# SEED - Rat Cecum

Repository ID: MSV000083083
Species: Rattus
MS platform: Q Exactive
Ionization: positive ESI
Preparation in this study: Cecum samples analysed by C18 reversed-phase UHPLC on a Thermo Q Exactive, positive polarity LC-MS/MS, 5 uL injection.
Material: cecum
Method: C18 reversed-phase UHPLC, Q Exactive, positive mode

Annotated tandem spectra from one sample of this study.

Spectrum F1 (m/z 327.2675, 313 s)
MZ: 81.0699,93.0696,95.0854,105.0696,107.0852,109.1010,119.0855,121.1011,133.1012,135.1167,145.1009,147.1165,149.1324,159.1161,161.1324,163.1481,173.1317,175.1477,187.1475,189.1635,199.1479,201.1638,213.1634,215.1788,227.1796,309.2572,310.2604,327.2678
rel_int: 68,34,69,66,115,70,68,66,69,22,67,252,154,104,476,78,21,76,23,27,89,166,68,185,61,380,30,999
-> Composition C23H35O+; not identified further. Class: Steroids and steroid derivatives. (p = 1.00).
Ranked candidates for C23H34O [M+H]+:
  C=C1C=CCC23CCC4C(CCC5CC(O)CCC54C)C2CCC13: 0.07
  C#CC(C)C1CCC2C3CC=C4CC(O)CCC4(C)C3CCC12C: 0.06
  CC1CC(O)CC2CCC3=C4CCC5CCCCC5C4=CCC3C12: 0.03
  something else: 0.84
Peak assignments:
  327.2678: C23H35O+ precursor
  309.2572: C23H33+ (loss of H2O)
  227.1796: C17H23+
  215.1788: C16H23+
  213.1634: C16H21+
  201.1638: C15H21+
  199.1479: C15H19+
  189.1635: C14H21+
  187.1475: C14H19+
  175.1477: C13H19+
  173.1317: C13H17+
  163.1481: C12H19+
  161.1324: C12H17+
  159.1161: C12H15+
  149.1324: C11H17+
  147.1165: C11H15+
  145.1009: C11H13+
  135.1167: C10H15+
  133.1012: C10H13+
  121.1011: C9H13+
  119.0855: C9H11+
  109.1010: C8H13+
  107.0852: C8H11+
  105.0696: C8H9+
  95.0854: C7H11+
  93.0696: C7H9+
  81.0699: C6H9+

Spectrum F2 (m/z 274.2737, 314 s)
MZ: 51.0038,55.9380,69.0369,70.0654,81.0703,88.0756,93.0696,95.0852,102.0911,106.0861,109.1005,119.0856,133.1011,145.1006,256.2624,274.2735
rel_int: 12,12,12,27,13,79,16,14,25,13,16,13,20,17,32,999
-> Composition C16H36NO2+; not identified further. Class: Fatty Acyls. (p = 1.00).
Peak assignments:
  274.2735: C16H36NO2+ precursor
  256.2624: C16H34NO+ (loss of H2O)
  109.1005: C8H13+
  95.0852: C7H11+
  93.0696: C7H9+
  81.0703: C6H9+

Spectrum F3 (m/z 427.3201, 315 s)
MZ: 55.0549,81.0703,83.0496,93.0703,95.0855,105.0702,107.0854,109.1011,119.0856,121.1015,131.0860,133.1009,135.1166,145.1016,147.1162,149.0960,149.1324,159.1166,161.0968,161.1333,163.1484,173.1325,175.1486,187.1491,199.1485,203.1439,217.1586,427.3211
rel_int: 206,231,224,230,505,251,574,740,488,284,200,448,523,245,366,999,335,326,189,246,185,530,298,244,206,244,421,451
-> Composition C28H43O3+; not identified further. (p = 1.00).
Peak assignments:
  427.3211: C28H43O3+ precursor
  217.1586: C15H21O+
  199.1485: C15H19+
  175.1486: C13H19+
  173.1325: C13H17+
  163.1484: C12H19+
  161.1333: C12H17+
  161.0968: C11H13O+
  159.1166: C12H15+
  149.1324: C11H17+
  149.0960: C10H13O+
  147.1162: C11H15+
  145.1016: C11H13+
  135.1166: C10H15+
  133.1009: C10H13+
  131.0860: C10H11+
  121.1015: C9H13+
  119.0856: C9H11+
  109.1011: C8H13+
  107.0854: C8H11+
  105.0702: C8H9+
  95.0855: C7H11+
  93.0703: C7H9+
  83.0496: C5H7O+
  81.0703: C6H9+
  55.0549: C4H7+

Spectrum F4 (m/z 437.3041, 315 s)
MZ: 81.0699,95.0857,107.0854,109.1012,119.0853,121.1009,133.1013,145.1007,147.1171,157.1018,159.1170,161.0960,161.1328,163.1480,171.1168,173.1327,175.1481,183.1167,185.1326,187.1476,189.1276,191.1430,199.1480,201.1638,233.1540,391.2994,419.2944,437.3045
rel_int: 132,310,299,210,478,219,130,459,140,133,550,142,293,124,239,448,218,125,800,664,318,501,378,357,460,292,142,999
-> Composition C29H41O3+; not identified further. (p = 1.00).
Peak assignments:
  437.3045: C29H41O3+ precursor
  419.2944: C29H39O2+ (loss of H2O)
  391.2994: C28H39O+ (loss of CH2O2)
  233.1540: C15H21O2+
  201.1638: C15H21+
  199.1480: C15H19+
  191.1430: C13H19O+
  189.1276: C13H17O+
  187.1476: C14H19+
  185.1326: C14H17+
  183.1167: C14H15+
  175.1481: C13H19+
  173.1327: C13H17+
  171.1168: C13H15+
  163.1480: C12H19+
  161.1328: C12H17+
  161.0960: C11H13O+
  159.1170: C12H15+
  157.1018: C12H13+
  147.1171: C11H15+
  145.1007: C11H13+
  133.1013: C10H13+
  121.1009: C9H13+
  119.0853: C9H11+
  109.1012: C8H13+
  107.0854: C8H11+
  95.0857: C7H11+
  81.0699: C6H9+

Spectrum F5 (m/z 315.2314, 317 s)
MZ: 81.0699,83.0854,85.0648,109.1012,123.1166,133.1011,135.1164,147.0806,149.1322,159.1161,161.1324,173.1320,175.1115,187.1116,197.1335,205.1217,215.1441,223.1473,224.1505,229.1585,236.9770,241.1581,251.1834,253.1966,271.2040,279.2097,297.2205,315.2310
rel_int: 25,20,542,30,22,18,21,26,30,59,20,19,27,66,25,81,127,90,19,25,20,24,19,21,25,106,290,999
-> Composition C21H31O2+; not identified further. Class: Steroids and steroid derivatives. (p = 1.00).
Peak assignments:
  315.2310: C21H31O2+ precursor
  297.2205: C21H29O+ (loss of H2O)
  279.2097: C21H27+ (loss of 2 H2O)
  241.1581: C17H21O+ (loss of C4H10O)
  229.1585: C16H21O+ (loss of C5H10O)
  205.1217: C13H17O2+
  187.1116: C13H15O+
  175.1115: C12H15O+
  159.1161: C12H15+
  149.1322: C11H17+
  147.0806: C10H11O+
  123.1166: C9H15+
  109.1012: C8H13+
  85.0648: C5H9O+
  81.0699: C6H9+

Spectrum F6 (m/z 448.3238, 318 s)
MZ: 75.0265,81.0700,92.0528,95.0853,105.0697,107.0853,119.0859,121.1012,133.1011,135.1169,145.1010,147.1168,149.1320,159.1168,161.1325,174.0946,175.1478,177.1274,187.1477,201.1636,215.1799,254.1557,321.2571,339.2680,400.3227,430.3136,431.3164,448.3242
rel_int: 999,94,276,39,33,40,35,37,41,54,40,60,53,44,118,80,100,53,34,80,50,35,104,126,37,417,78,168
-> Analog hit: Met-HDCA | CSCCC(NC(=O)CCC(C)C1CCC2C3CC(O)C4CC(O)CCC4(C)C3CCC12C)C(=O)O | [M+H-H2O]+ | delta -58.0055 | -C2H2O2. Ion formula C27H46NO2S+. Treat the relationship as a lead only.
Peak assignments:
  448.3242: C27H46NO2S+ precursor
  430.3136: C27H44NOS+ (loss of H2O)
  339.2680: C24H35O+
  321.2571: C24H33+
  215.1799: C16H23+
  201.1636: C15H21+
  187.1477: C14H19+
  177.1274: C12H17O+
  175.1478: C13H19+
  174.0946: C8H16NOS+
  161.1325: C12H17+
  159.1168: C12H15+
  149.1320: C11H17+
  147.1168: C11H15+
  145.1010: C11H13+
  135.1169: C10H15+
  133.1011: C10H13+
  121.1012: C9H13+
  119.0859: C9H11+
  107.0853: C8H11+
  105.0697: C8H9+
  95.0853: C7H11+
  92.0528: C3H10NS+
  81.0700: C6H9+
  75.0265: C3H7S+

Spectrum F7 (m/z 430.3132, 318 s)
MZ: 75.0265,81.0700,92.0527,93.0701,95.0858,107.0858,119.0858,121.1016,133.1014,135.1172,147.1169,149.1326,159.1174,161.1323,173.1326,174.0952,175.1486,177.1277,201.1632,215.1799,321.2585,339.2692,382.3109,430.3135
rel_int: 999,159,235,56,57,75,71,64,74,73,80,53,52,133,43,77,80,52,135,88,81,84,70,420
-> Tentative composition C27H44NOS+. (p = 0.81).
Peak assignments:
  430.3135: C27H44NOS+ precursor
  382.3109: C26H40NO+ (loss of CH4S)
  339.2692: C24H35O+ (loss of C3H9NS)
  321.2585: C24H33+
  215.1799: C16H23+
  201.1632: C15H21+
  177.1277: C12H17O+
  175.1486: C13H19+
  174.0952: C8H16NOS+
  173.1326: C13H17+
  161.1323: C12H17+
  159.1174: C12H15+
  149.1326: C11H17+
  147.1169: C11H15+
  135.1172: C10H15+
  133.1014: C10H13+
  121.1016: C9H13+
  119.0858: C9H11+
  107.0858: C8H11+
  95.0858: C7H11+
  93.0701: C7H9+
  92.0527: C3H10NS+
  81.0700: C6H9+
  75.0265: C3H7S+

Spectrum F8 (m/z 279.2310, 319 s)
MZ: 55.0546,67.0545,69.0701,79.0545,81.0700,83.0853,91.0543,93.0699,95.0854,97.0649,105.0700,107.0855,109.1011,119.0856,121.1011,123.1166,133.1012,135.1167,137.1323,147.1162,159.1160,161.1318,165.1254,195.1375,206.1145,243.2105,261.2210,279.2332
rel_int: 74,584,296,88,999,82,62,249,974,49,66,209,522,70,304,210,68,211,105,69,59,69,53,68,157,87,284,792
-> Composition C18H31O2+; not identified further. Class: Fatty Acyls. (p = 1.00).
Peak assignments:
  279.2332: C18H31O2+ precursor
  261.2210: C18H29O+ (loss of H2O)
  243.2105: C18H27+ (loss of 2 H2O)
  195.1375: C12H19O2+ (loss of C6H12)
  161.1318: C12H17+
  147.1162: C11H15+
  137.1323: C10H17+
  135.1167: C10H15+
  133.1012: C10H13+
  123.1166: C9H15+
  121.1011: C9H13+
  119.0856: C9H11+
  109.1011: C8H13+
  107.0855: C8H11+
  105.0700: C8H9+
  97.0649: C6H9O+
  95.0854: C7H11+
  93.0699: C7H9+
  91.0543: C7H7+
  83.0853: C6H11+
  81.0700: C6H9+
  79.0545: C6H7+
  69.0701: C5H9+
  67.0545: C5H7+
  55.0546: C4H7+

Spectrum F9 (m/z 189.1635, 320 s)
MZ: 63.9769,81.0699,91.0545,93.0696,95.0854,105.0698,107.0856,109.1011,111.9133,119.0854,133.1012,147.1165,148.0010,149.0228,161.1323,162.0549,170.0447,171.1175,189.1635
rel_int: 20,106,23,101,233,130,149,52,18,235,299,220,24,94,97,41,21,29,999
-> Composition C14H21+; not identified further. (p = 1.00).
Peak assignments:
  189.1635: C14H21+ precursor
  161.1323: C12H17+ (loss of C2H4)
  147.1165: C11H15+ (loss of C3H6)
  133.1012: C10H13+ (loss of C4H8)
  119.0854: C9H11+ (loss of C5H10)
  109.1011: C8H13+ (loss of C6H8)
  107.0856: C8H11+ (loss of C6H10)
  105.0698: C8H9+ (loss of C6H12)
  95.0854: C7H11+ (loss of C7H10)
  93.0696: C7H9+ (loss of C7H12)
  91.0545: C7H7+ (loss of C7H14)
  81.0699: C6H9+

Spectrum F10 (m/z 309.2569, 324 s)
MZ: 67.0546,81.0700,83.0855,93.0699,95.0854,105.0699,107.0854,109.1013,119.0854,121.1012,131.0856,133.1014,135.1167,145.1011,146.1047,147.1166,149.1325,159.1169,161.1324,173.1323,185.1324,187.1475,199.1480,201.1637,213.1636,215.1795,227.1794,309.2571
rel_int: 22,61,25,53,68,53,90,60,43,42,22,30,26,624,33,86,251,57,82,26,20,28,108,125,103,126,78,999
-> Composition C23H33+; not identified further. May be an in-source fragment. (p = 0.96).
Peak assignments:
  309.2571: C23H33+ precursor
  227.1794: C17H23+ (loss of C6H10)
  215.1795: C16H23+ (loss of C7H10)
  213.1636: C16H21+ (loss of C7H12)
  201.1637: C15H21+
  199.1480: C15H19+
  187.1475: C14H19+
  173.1323: C13H17+
  161.1324: C12H17+
  159.1169: C12H15+
  149.1325: C11H17+
  147.1166: C11H15+
  145.1011: C11H13+
  135.1167: C10H15+
  133.1014: C10H13+
  121.1012: C9H13+
  119.0854: C9H11+
  109.1013: C8H13+
  107.0854: C8H11+
  105.0699: C8H9+
  95.0854: C7H11+
  93.0699: C7H9+
  81.0700: C6H9+

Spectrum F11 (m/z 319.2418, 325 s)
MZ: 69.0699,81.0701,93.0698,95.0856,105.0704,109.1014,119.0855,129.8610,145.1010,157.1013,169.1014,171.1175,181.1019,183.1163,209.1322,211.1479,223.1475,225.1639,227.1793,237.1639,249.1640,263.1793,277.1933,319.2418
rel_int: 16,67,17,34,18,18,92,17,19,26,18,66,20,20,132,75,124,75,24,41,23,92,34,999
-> Composition C24H31+; not identified further. (p = 0.90).
Peak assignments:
  319.2418: C24H31+ precursor
  263.1793: C20H23+ (loss of C4H8)
  249.1640: C19H21+ (loss of C5H10)
  237.1639: C18H21+ (loss of C6H10)
  227.1793: C17H23+ (loss of C7H8)
  225.1639: C17H21+ (loss of C7H10)
  223.1475: C17H19+ (loss of C7H12)
  211.1479: C16H19+
  209.1322: C16H17+
  183.1163: C14H15+
  181.1019: C14H13+
  171.1175: C13H15+
  169.1014: C13H13+
  157.1013: C12H13+
  145.1010: C11H13+
  119.0855: C9H11+
  109.1014: C8H13+
  105.0704: C8H9+
  95.0856: C7H11+
  93.0698: C7H9+
  81.0701: C6H9+
  69.0699: C5H9+

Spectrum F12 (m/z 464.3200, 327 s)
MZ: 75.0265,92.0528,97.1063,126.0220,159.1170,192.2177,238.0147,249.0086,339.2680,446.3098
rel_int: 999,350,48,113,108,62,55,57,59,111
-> Likely formula C27H45NO3S ([M+H]+, ion C27H46NO3S+). Class: Steroids and steroid derivatives. (p = 0.93).
Ranked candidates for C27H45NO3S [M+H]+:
  CSCCNC(=O)CCC(C)C1CCC2C3C(=O)CC4CC(O)CCC4(C)C3CCC12C (in silico): 0.15
  something else: 0.85
Peak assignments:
  446.3098: C27H44NO2S+ (loss of H2O)
  339.2680: C24H35O+
  159.1170: C12H15+
  126.0220: C2H8NO3S+
  92.0528: C3H10NS+
  75.0265: C3H7S+

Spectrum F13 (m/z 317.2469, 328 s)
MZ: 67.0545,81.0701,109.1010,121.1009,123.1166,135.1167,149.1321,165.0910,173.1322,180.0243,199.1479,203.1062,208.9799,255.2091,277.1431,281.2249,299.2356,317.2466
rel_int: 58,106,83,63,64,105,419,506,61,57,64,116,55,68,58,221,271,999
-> Likely formula C21H32O2 ([M+H]+, ion C21H33O2+). (p = 0.75).
Ranked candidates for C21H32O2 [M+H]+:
  CC12CCC3C(CCC4CCCCC43C)C1CCC2=CC(=O)O: 0.17
  pregnenolone, CC(=O)C1CCC2C3CC=C4CC(O)CCC4(C)C3CCC12C: 0.10
  CC1CC23CCC4C(C)(C)C(C(=O)O)=CCC4(C)C2CCC1C3: 0.07
  C=CC12CCC(O)CC1=CCC1C2CCC2(C)C1CCC2(C)O: 0.04
  something else: 0.62
Peak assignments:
  317.2466: C21H33O2+ precursor
  299.2356: C21H31O+ (loss of H2O)
  203.1062: C13H15O2+
  199.1479: C15H19+
  173.1322: C13H17+
  165.0910: C10H13O2+
  149.1321: C11H17+
  135.1167: C10H15+
  123.1166: C9H15+
  121.1009: C9H13+
  109.1010: C8H13+
  81.0701: C6H9+
  67.0545: C5H7+

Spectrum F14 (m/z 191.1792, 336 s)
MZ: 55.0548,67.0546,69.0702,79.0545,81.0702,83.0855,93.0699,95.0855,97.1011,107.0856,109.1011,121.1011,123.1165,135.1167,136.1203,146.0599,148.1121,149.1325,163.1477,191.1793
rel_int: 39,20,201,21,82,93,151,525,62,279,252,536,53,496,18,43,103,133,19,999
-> Composition C14H23+; not identified further. (p = 1.00).
Peak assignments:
  191.1793: C14H23+ precursor
  149.1325: C11H17+ (loss of C3H6)
  135.1167: C10H15+ (loss of C4H8)
  123.1165: C9H15+ (loss of C5H8)
  121.1011: C9H13+ (loss of C5H10)
  109.1011: C8H13+ (loss of C6H10)
  107.0856: C8H11+ (loss of C6H12)
  97.1011: C7H13+ (loss of C7H10)
  95.0855: C7H11+ (loss of C7H12)
  93.0699: C7H9+ (loss of C7H14)
  83.0855: C6H11+
  81.0702: C6H9+
  69.0702: C5H9+
  55.0548: C4H7+

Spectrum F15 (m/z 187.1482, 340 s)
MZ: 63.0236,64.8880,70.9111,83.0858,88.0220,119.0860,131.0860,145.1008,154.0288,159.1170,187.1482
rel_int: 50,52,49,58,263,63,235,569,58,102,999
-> Composition C14H19+; not identified further. (p = 1.00).
Peak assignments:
  187.1482: C14H19+ precursor
  159.1170: C12H15+ (loss of C2H4)
  145.1008: C11H13+ (loss of C3H6)
  131.0860: C10H11+ (loss of C4H8)
  119.0860: C9H11+ (loss of C5H8)
  83.0858: C6H11+
  63.0236: C5H3+

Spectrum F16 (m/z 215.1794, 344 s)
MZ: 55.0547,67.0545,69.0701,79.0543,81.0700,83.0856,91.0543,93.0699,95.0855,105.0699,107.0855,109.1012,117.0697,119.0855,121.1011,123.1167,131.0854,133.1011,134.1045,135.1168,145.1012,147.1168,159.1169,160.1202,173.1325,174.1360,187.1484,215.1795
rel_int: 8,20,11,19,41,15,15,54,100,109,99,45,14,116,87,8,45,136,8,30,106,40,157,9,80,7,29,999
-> Composition C16H23+; not identified further. (p = 1.00).
Peak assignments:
  215.1795: C16H23+ precursor
  187.1484: C14H19+ (loss of C2H4)
  173.1325: C13H17+ (loss of C3H6)
  159.1169: C12H15+ (loss of C4H8)
  147.1168: C11H15+ (loss of C5H8)
  145.1012: C11H13+ (loss of C5H10)
  135.1168: C10H15+ (loss of C6H8)
  133.1011: C10H13+ (loss of C6H10)
  131.0854: C10H11+ (loss of C6H12)
  123.1167: C9H15+ (loss of C7H8)
  121.1011: C9H13+ (loss of C7H10)
  119.0855: C9H11+ (loss of C7H12)
  117.0697: C9H9+ (loss of C7H14)
  109.1012: C8H13+
  107.0855: C8H11+
  105.0699: C8H9+
  95.0855: C7H11+
  93.0699: C7H9+
  91.0543: C7H7+
  83.0856: C6H11+
  81.0700: C6H9+
  79.0543: C6H7+
  69.0701: C5H9+
  67.0545: C5H7+
  55.0547: C4H7+

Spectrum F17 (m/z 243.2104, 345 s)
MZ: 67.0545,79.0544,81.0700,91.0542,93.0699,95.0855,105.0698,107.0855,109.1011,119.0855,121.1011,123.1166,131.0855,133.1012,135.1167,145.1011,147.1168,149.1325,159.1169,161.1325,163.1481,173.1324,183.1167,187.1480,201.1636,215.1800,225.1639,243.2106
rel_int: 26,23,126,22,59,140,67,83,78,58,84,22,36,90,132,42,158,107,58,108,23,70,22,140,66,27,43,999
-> Composition C18H27+; not identified further. (p = 1.00).
Peak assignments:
  243.2106: C18H27+ precursor
  215.1800: C16H23+ (loss of C2H4)
  201.1636: C15H21+ (loss of C3H6)
  187.1480: C14H19+ (loss of C4H8)
  173.1324: C13H17+ (loss of C5H10)
  163.1481: C12H19+ (loss of C6H8)
  161.1325: C12H17+ (loss of C6H10)
  159.1169: C12H15+ (loss of C6H12)
  149.1325: C11H17+ (loss of C7H10)
  147.1168: C11H15+ (loss of C7H12)
  145.1011: C11H13+ (loss of C7H14)
  135.1167: C10H15+
  133.1012: C10H13+
  131.0855: C10H11+
  123.1166: C9H15+
  121.1011: C9H13+
  119.0855: C9H11+
  109.1011: C8H13+
  107.0855: C8H11+
  105.0698: C8H9+
  95.0855: C7H11+
  93.0699: C7H9+
  91.0542: C7H7+
  81.0700: C6H9+
  79.0544: C6H7+
  67.0545: C5H7+

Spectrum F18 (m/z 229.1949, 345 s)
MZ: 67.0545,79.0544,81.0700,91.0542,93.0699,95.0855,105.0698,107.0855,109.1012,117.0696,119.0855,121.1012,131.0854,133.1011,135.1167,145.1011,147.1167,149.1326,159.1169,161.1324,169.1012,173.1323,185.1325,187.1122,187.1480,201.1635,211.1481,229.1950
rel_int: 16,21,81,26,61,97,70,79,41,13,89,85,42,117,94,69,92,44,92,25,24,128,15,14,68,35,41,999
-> Composition C17H25+; not identified further. (p = 0.99).
Peak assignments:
  229.1950: C17H25+ precursor
  201.1635: C15H21+ (loss of C2H4)
  187.1480: C14H19+ (loss of C3H6)
  185.1325: C14H17+ (loss of C3H8)
  173.1323: C13H17+ (loss of C4H8)
  161.1324: C12H17+ (loss of C5H8)
  159.1169: C12H15+ (loss of C5H10)
  149.1326: C11H17+ (loss of C6H8)
  147.1167: C11H15+ (loss of C6H10)
  145.1011: C11H13+ (loss of C6H12)
  135.1167: C10H15+ (loss of C7H10)
  133.1011: C10H13+ (loss of C7H12)
  131.0854: C10H11+ (loss of C7H14)
  121.1012: C9H13+
  119.0855: C9H11+
  117.0696: C9H9+
  109.1012: C8H13+
  107.0855: C8H11+
  105.0698: C8H9+
  95.0855: C7H11+
  93.0699: C7H9+
  91.0542: C7H7+
  81.0700: C6H9+
  79.0544: C6H7+
  67.0545: C5H7+

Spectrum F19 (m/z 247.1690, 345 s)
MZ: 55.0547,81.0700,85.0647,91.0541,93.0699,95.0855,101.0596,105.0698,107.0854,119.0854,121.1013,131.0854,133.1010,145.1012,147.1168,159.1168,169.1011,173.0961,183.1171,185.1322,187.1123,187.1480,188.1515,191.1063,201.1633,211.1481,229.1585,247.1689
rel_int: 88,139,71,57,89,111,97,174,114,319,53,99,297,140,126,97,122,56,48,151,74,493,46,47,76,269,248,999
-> Composition C16H23O2+; not identified further. May be an in-source fragment. (p = 1.00).
Peak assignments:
  247.1689: C16H23O2+ precursor
  229.1585: C16H21O+ (loss of H2O)
  211.1481: C16H19+ (loss of 2 H2O)
  201.1633: C15H21+ (loss of CH2O2)
  191.1063: C12H15O2+ (loss of C4H8)
  187.1480: C14H19+ (loss of C2H4O2)
  187.1123: C13H15O+ (loss of C3H8O)
  185.1322: C14H17+ (loss of C2H6O2)
  183.1171: C14H15+ (loss of C2H8O2)
  173.0961: C12H13O+ (loss of C4H10O)
  169.1011: C13H13+ (loss of C3H10O2)
  159.1168: C12H15+ (loss of C4H8O2)
  147.1168: C11H15+
  145.1012: C11H13+
  133.1010: C10H13+
  131.0854: C10H11+
  121.1013: C9H13+
  119.0854: C9H11+
  107.0854: C8H11+
  105.0698: C8H9+
  101.0596: C5H9O2+
  95.0855: C7H11+
  93.0699: C7H9+
  91.0541: C7H7+
  85.0647: C5H9O+
  81.0700: C6H9+
  55.0547: C4H7+

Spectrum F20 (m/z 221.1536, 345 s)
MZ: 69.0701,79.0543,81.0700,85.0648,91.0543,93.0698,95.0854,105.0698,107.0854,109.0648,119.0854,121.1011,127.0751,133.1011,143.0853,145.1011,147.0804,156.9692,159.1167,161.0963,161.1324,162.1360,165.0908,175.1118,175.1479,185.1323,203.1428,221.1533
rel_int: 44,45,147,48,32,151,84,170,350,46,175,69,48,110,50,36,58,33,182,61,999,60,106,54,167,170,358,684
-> Composition C14H21O2+; not identified further. (p = 1.00).
Peak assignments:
  221.1533: C14H21O2+ precursor
  203.1428: C14H19O+ (loss of H2O)
  185.1323: C14H17+ (loss of 2 H2O)
  175.1479: C13H19+ (loss of CH2O2)
  175.1118: C12H15O+ (loss of C2H6O)
  165.0908: C10H13O2+ (loss of C4H8)
  161.1324: C12H17+ (loss of C2H4O2)
  161.0963: C11H13O+ (loss of C3H8O)
  159.1167: C12H15+ (loss of C2H6O2)
  147.0804: C10H11O+ (loss of C4H10O)
  143.0853: C11H11+ (loss of C3H10O2)
  133.1011: C10H13+ (loss of C4H8O2)
  127.0751: C7H11O2+ (loss of C7H10)
  121.1011: C9H13+
  119.0854: C9H11+
  109.0648: C7H9O+
  107.0854: C8H11+
  105.0698: C8H9+
  95.0854: C7H11+
  93.0698: C7H9+
  85.0648: C5H9O+
  81.0700: C6H9+
  79.0543: C6H7+
  69.0701: C5H9+
